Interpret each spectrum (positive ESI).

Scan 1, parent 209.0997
83.0494 2 C5H7O+
107.0858 3 C8H11+
125.0963 3 C8H13O+ (C4H4S lost)
133.1012 2 C10H13+ (C2H4OS lost)
149.0423 4 C9H9S+ (C3H8O lost)
149.0963 3 C10H13O+ (C2H4S lost)
158.1094 6 C12H14+•
162.0500 5 C10H10S+•
163.0578 30 C10H11S+ (C2H6O lost)
176.0657 8 C11H12S+•
191.0891 7 C12H15S+ (H2O lost)
191.1429 4
192.0970 12 C12H16S+•
209.0997 100 precursor
Assignment: The ion is C12H17OS+. RT = 439 s

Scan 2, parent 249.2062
97.1013 15 C7H13+
101.0963 5 C6H13O+
115.1119 100 C7H15O+
117.0911 66 C6H13O2+
119.0857 3
173.1538 77 C10H21O2+ (C3H8O2 lost)
231.1747 7
249.2065 7 precursor
Assignment: Ion C13H29O4+, likely [M+H]+ of C13H28O4; structure open. Likely class: Organooxygen compounds. RT = 496 s.
Ranked candidates for C13H28O4 [M+H]+: Tri(propylene glycol) butyl ether, CCCCOCC(C)OCC(C)OCC(C)O 0.30; 2-[2-(2-butoxypropoxy)propoxy]propan-1-ol, CCCCOC(C)COC(C)COC(C)CO 0.08; 1-[1-(2-butoxypropoxy)propan-2-yloxy]propan-2-ol, CCCCOC(C)COCC(C)OCC(C)O 0.04; none of these 0.58

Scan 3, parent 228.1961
81.0701 42 C6H9+
83.0857 35 C6H11+
93.0700 13 C7H9+
95.0856 100 C7H11+
97.1013 26 C7H13+
109.1013 64 C8H13+
119.0856 19 C9H11+
133.1013 23 C10H13+ (C3H13NO2 lost)
147.1170 13 C11H15+ (C2H11NO2 lost)
151.1483 12 C11H19+ (C2H7NO2 lost)
175.1483 75 C13H19+ (2 H2O + NH3 lost)
193.1588 33 C13H21O+ (H2O + NH3 lost)
211.1694 10 C13H23O2+ (NH3 lost)
228.1963 16 precursor
Assignment: The ion is C13H26NO2+. Likely class: Fatty Acyls. RT = 500 s

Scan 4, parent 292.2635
113.1325 1 C8H17+
135.0805 6 C9H11O+
180.1384 13 C11H18NO+
191.1432 1 C13H19O+
233.1905 1 C16H25O+ (C3H9N lost)
247.2059 5 C17H27O+ (C2H7N lost)
292.2634 100 precursor
Assignment: Ion C19H34NO+, likely [M+H]+ of C19H33NO; structure open. Likely class: Benzene and substituted derivatives. RT = 509 s

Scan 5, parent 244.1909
81.0701 6 C6H9+
83.0857 8 C6H11+
93.0700 6 C7H9+
95.0856 4 C7H11+
107.0856 6 C8H11+
121.1013 5 C9H13+
149.1326 27 C11H17+ (C2H9NO3 lost)
159.1170 5 C12H15+ (CH11NO3 lost)
166.1591 19 C11H20N+ (C2H6O3 lost)
167.1432 13 C11H19O+ (C2H7NO2 lost)
177.1274 4 C12H17O+ (CH9NO2 lost)
184.1697 5 C11H22NO+ (C2H4O2 lost)
194.1541 10 C12H20NO+ (CH6O2 lost)
212.1646 100 C12H22NO2+ (CH4O lost)
Assignment: Ion C13H26NO3+, likely [M+H]+ of C13H25NO3; structure open. Likely class: Fatty Acyls. RT = 504 s

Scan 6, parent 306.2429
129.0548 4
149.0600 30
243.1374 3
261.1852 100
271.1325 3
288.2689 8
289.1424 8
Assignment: Unassigned. RT = 492 s

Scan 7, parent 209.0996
93.0701 3 C7H9+
107.0857 4 C8H11+
121.1012 3 C9H13+ (C3H4OS lost)
125.0963 9 C8H13O+ (C4H4S lost)
133.1014 3 C10H13+ (C2H4OS lost)
149.0423 10 C9H9S+ (C3H8O lost)
158.1093 6 C12H14+•
162.0499 4 C10H10S+•
163.0578 27 C10H11S+ (C2H6O lost)
176.0657 17 C11H12S+•
191.0895 10 C12H15S+ (H2O lost)
191.1434 3
192.0969 11 C12H16S+•
209.0998 100 precursor
Assignment: The ion is C12H17OS+. RT = 434 s

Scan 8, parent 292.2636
81.0701 4
95.0856 4 C7H11+
109.1013 4
121.0649 4
135.0806 6 C9H11O+
149.0964 6 C10H13O+
155.1068 6
163.1119 28 C11H15O+
177.1276 66 C12H17O+
191.1432 7 C13H19O+
247.2059 100 C17H27O+ (C2H7N lost)
292.2640 82 precursor
Assignment: The ion is C19H34NO+. Likely class: Benzene and substituted derivatives. RT = 532 s

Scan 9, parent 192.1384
91.0543 3 C7H7+ from *c1cccc(C)c1
100.0758 15 C5H10NO+ from *C(=O)N(CC)CC
119.0493 76 C8H7O+ from *C(=O)c1cccc(C)c1
192.1384 100 precursor
Assignment: C12H17NO, seen as [M+H]+; assigned to DEET, CCN(CC)C(=O)c1cccc(C)c1. Likely class: Benzene and substituted derivatives. RT = 450 s.
Ranked candidates for C12H17NO [M+H]+: DEET, CCN(CC)C(=O)c1cccc(C)c1 0.94; none of these 0.06

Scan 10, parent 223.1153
99.0442 4
121.1012 3 C9H13+
162.0498 4 C10H10S+•
163.0578 19 C10H11S+ (C3H8O lost)
163.1118 5 C11H15O+ (C2H4S lost)
172.1248 9 C13H16+•
173.1328 4 C13H17+ (H2OS lost)
176.0658 7 C11H12S+•
177.0734 31 C11H13S+ (C2H6O lost)
190.0812 15 C12H14S+•
205.1045 10 C13H17S+ (H2O lost)
205.1586 4
206.1124 5 C13H18S+•
223.1151 100 precursor
Assignment: Ion formula probably C13H19OS+. RT = 473 s

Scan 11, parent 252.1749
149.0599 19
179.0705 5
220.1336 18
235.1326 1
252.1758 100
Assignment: No confident match or formula. RT = 440 s

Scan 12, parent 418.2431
101.0599 13 C5H9O2+
111.0442 33 C6H7O2+
119.0493 19 C8H7O+
129.0547 35 C6H9O3+
147.0654 21 C6H11O4+
183.1019 20 C10H15O3+
192.1385 100 C12H18NO+
201.1123 77 C10H17O4+
226.2524 6 C15H32N+
227.1468 45
227.2566 8
255.1601 6 C14H23O4+
329.1600 8 C16H25O7+ (C4H11NO lost)
401.2181 21 C20H33O8+ (NH3 lost)
Assignment: The ion is C20H36NO8+. RT = 476 s

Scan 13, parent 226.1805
81.0701 28 C6H9+
83.0858 25 C6H11+
93.0700 13 C7H9+
95.0857 28 C7H11+
97.1013 17 C7H13+
107.0856 23 C8H11+
121.1013 20 C9H13+
163.1484 37 C12H19+ (CH5NO2 lost)
173.1327 12 C13H17+ (2 H2O + NH3 lost)
180.1749 83 C12H22N+ (CH2O2 lost)
181.1588 12 C12H21O+ (CH3NO lost)
198.1853 11
208.1699 17 C13H22NO+ (H2O lost)
226.1806 100 precursor
Assignment: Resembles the [M+H-H2O]+ spectrum of Brassylic acid (O=C(O)CCCCCCCCCCCC(=O)O, m/z 227.1642); the precursor differs by +HN -O. 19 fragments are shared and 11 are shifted. Ion formula C13H24NO2+. Probably O replaced by NH (such as acid to amide); the site is not known. The scaffold is a hypothesis. RT = 446 s

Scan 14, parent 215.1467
77.0059 6 C2H5OS+
81.0701 6 C6H9+
83.0857 7 C6H11+
91.0213 3 C3H7OS+
95.0856 13 C7H11+
97.1013 3 C7H13+
105.0370 3 C4H9OS+
107.0856 1 C8H11+
109.1013 16 C8H13+
111.1168 1 C8H15+
119.0528 1 C5H11OS+ (C7H12 lost)
123.1169 4 C9H15+ (C3H8OS lost)
165.1639 5 C12H21+ (H2OS lost)
215.1467 100 precursor
Assignment: Ion C12H23OS+, likely [M+H]+ of C12H22OS; structure open. RT = 505 s

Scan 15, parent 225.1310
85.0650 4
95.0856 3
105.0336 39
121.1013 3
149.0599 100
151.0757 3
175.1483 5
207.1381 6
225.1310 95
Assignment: Unassigned. RT = 470 s

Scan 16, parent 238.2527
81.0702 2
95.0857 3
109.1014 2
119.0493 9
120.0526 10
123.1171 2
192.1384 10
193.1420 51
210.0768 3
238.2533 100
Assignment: Not annotated. RT = 476 s

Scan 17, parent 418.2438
83.0493 5 C5H7O+
99.0442 3
101.0599 20 C5H9O2+
111.0442 46 C6H7O2+
129.0548 50 C6H9O3+
135.0806 7 C9H11O+
147.0653 31 C6H11O4+
183.1020 26 C10H15O3+
201.1124 100 C10H17O4+
255.1591 6 C14H23O4+
311.1500 3
329.1597 12 C16H25O7+ (C4H11NO lost)
401.2180 34 C20H33O8+ (NH3 lost)
Assignment: The ion is C20H36NO8+. RT = 434 s

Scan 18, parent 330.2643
81.0702 9 C6H9+
93.0701 8 C7H9+
95.0857 8 C7H11+
107.0857 11 C8H11+
135.0806 14 C9H11O+
139.1120 8 C9H15O+
141.1275 8 C9H17O+
147.1172 9 C11H15+
165.1278 22 C11H17O+
170.1178 14 C9H16NO2+
259.2064 10 C18H27O+ (H9NO3 lost)
277.2168 100 C18H29O2+ (2 H2O + NH3 lost)
294.2437 43 C18H32NO2+ (2 H2O lost)
295.2271 28 C18H31O3+ (H2O + NH3 lost)
Assignment: The ion is C18H36NO4+. RT = 438 s

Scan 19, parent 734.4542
81.0705 3
87.0443 6 C4H7O2+
89.0599 41 C4H9O2+
99.0442 100 C5H7O2+
99.0804 5 C6H11O+
117.0549 14 C5H9O3+
133.0862 29 C6H13O3+
161.0816 3
177.1125 6 C8H17O4+
Assignment: Ion C33H68NO16+, likely [M+NH4]+ of C33H64O16; structure open. RT = 433 s

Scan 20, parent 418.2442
83.0494 5 C5H7O+
101.0598 19 C5H9O2+
111.0441 40 C6H7O2+
129.0547 53 C6H9O3+
147.0653 33 C6H11O4+
183.1017 26 C10H15O3+
201.1122 100 C10H17O4+
255.1596 6 C14H23O4+
311.1502 3
329.1594 11 C16H25O7+ (C4H11NO lost)
383.2043 3
401.2180 33 C20H33O8+ (NH3 lost)
Assignment: The ion is C20H36NO8+. RT = 472 s

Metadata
Source given for the study: environmental samples
MS platform: Q Exactive
Study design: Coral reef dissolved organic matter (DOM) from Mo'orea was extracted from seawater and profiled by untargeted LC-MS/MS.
Material: seawater DOM (PPL extract)
Setting: coral reef, Mo'orea
Method: Q Exactive LC-MS/MS, PPL extract
Dataset: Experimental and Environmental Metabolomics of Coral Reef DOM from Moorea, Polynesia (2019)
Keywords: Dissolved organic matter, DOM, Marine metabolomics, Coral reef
